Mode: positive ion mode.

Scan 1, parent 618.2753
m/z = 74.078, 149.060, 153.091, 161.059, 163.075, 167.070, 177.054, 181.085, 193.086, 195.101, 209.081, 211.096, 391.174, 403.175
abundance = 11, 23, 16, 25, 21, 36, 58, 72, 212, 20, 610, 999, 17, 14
ion = -, -, -, -, -, -, C10H9O3+, C10H13O3+, C11H13O3+, -, C11H13O4+, C11H15O4+, -, -
Call: Likely formula C28H40O14 ([M+NH4]+, ion C28H44NO14+). Likely class: Lignan glycosides. Estimated probability 1.00. Observed at 272 s.
Structure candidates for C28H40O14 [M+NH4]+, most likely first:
COc1cc(C(OC2OC(CO)C(O)C(O)C2O)C(CO)Oc2c(OC)cc(CCCO)cc2OC)cc(OC)c1O (in silico) (6%)
COc1cc(CCCO)cc(OC)c1OC(CO)C(O)c1cc(OC)c(OC2OC(CO)C(O)C(O)C2O)c(OC)c1 (in silico) (4%)
COc1cc(C(O)C(COC2OC(CO)C(O)C(O)C2O)Oc2c(OC)cc(CCCO)cc2OC)cc(OC)c1O (in silico) (3%)
none of these (87%)

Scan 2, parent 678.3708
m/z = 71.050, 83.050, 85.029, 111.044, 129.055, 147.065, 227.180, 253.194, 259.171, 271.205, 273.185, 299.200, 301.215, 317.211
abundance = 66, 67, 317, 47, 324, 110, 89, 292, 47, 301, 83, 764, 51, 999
ion = C4H7O+, C5H7O+, C4H5O2+, C6H7O2+, C6H9O3+, C6H11O4+, C17H23+, C19H25+, -, C19H27O+, C18H25O2+, C20H27O2+, C20H29O2+, C20H29O3+
Call: Likely formula C32H52O14 ([M+NH4]+, ion C32H56NO14+). Likely class: Prenol lipids. Estimated probability 0.92. Observed at 272 s.

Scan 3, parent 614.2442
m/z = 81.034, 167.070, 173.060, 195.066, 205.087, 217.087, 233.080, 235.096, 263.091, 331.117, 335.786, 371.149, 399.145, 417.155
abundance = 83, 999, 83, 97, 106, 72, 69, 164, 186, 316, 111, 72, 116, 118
ion = C5H5O+, C9H11O3+, C11H9O2+, C10H11O4+, C12H13O3+, C13H13O3+, -, C13H15O4+, C14H15O5+, C18H19O6+, -, C21H23O6+, -, C22H25O8+
Call: Likely formula C28H36O14 ([M+NH4]+, ion C28H40NO14+). Likely class: Lignan glycosides. Estimated probability 0.98. Observed at 272 s.

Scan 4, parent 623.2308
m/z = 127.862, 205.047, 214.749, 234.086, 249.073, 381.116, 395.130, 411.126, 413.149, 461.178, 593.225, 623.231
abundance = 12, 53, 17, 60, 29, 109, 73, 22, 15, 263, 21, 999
ion = -, C9H10NaO4+, -, C11H15NaO4+•, C11H14NaO5+, C16H22NaO9+, C17H24NaO9+, C17H24NaO10+, -, C22H30NaO9+, -, C28H40NaO14+ precursor
Call: Likely formula C28H40O14 ([M+Na]+, ion C28H40NaO14+). Likely class: Lignan glycosides. Estimated probability 0.99. Observed at 272 s.
Structure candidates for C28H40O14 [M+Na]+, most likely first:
COc1cc(CCCO)cc(OC)c1OC(CO)C(O)c1cc(OC)c(OC2OC(CO)C(O)C(O)C2O)c(OC)c1 (in silico) (16%)
none of these (84%)

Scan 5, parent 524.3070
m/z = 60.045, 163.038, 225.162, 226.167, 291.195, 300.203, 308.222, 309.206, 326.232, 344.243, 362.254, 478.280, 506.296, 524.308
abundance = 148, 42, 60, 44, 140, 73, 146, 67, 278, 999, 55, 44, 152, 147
ion = C2H6NO+, C9H7O3+, -, -, -, -, -, -, C18H32NO4+, C18H34NO5+, C18H36NO6+, -, C24H44NO10+ (loss of H2O), C24H46NO11+ precursor
Call: Likely formula C24H45NO11 ([M+H]+, ion C24H46NO11+). Likely class: Fatty Acyls. Estimated probability 0.90. Observed at 273 s.

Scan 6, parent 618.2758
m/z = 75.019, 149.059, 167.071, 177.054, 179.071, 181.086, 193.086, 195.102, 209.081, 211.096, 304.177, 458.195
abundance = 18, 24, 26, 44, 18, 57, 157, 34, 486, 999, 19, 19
ion = -, -, -, C10H9O3+, -, C10H13O3+, C11H13O3+, -, C11H13O4+, C11H15O4+, -, -
Call: Likely formula C28H40O14 ([M+NH4]+, ion C28H44NO14+). Likely class: Lignan glycosides. Estimated probability 1.00. Observed at 273 s.
Structure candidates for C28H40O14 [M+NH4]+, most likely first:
COc1cc(C(OC2OC(CO)C(O)C(O)C2O)C(CO)Oc2c(OC)cc(CCCO)cc2OC)cc(OC)c1O (in silico) (6%)
COc1cc(CCCO)cc(OC)c1OC(CO)C(O)c1cc(OC)c(OC2OC(CO)C(O)C(O)C2O)c(OC)c1 (in silico) (4%)
COc1cc(C(O)C(COC2OC(CO)C(O)C(O)C2O)Oc2c(OC)cc(CCCO)cc2OC)cc(OC)c1O (in silico) (3%)
none of these (87%)

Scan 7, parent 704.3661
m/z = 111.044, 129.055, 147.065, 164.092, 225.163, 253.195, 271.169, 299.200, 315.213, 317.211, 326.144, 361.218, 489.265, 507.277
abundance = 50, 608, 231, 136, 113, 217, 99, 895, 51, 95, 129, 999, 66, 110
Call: No annotation. Observed at 274 s.

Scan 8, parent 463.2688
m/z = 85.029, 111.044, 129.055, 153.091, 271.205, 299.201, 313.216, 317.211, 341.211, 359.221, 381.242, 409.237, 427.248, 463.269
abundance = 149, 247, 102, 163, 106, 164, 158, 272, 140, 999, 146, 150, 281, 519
ion = C4H5O2+, C6H7O2+, C6H9O3+, C9H13O2+, C19H27O+, C20H27O2+, C21H29O2+, C20H29O3+, C22H29O3+, C22H31O4+, C25H33O3+ (loss of CH6O4), C26H33O4+ (loss of 3 H2O), C26H35O5+ (loss of 2 H2O), C26H39O7+ precursor
Call: The ion is C26H39O7+. Likely class: Prenol lipids. Estimated probability 0.99. Observed at 274 s.

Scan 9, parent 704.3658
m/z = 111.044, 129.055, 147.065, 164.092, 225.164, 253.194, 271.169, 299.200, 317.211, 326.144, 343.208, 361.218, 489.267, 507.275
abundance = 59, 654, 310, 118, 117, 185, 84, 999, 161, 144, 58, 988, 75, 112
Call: Unassigned. Observed at 275 s.

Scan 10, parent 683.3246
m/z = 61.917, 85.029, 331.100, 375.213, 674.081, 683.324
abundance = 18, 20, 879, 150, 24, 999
ion = -, -, C12H20NaO9+, -, -, C32H52NaO14+ precursor
Call: The ion is C32H52NaO14+. Likely class: Prenol lipids. Estimated probability 0.99. Observed at 275 s.

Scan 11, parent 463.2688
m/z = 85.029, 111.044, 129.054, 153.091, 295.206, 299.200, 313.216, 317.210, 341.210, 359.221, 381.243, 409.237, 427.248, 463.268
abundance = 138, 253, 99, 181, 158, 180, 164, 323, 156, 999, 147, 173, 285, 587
ion = C4H5O2+, C6H7O2+, C6H9O3+, C9H13O2+, C21H27O+, C20H27O2+, C21H29O2+, C20H29O3+, C22H29O3+, C22H31O4+, C25H33O3+ (loss of CH6O4), C26H33O4+ (loss of 3 H2O), C26H35O5+ (loss of 2 H2O), C26H39O7+ precursor
Call: The ion is C26H39O7+. Likely class: Prenol lipids. Estimated probability 0.99. Observed at 276 s.

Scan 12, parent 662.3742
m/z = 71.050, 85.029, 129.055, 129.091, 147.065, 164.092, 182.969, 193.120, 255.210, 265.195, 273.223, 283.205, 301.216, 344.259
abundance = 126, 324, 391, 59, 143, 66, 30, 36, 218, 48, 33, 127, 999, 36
ion = C4H7O+, C4H5O2+, C6H9O3+, C7H13O2+, C6H11O4+, C6H14NO4+, -, -, C19H27+, C20H25+, -, C20H27O+, C20H29O2+, -
Call: Likely formula C32H52O13 ([M+NH4]+, ion C32H56NO13+). Likely class: Prenol lipids. Estimated probability 0.96. Observed at 276 s.

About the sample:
Sample origin: Stokesia
Mass spectrometer: Orbitrap Fusion
Material: stem
Setting: botanical garden, adult live plants
Project: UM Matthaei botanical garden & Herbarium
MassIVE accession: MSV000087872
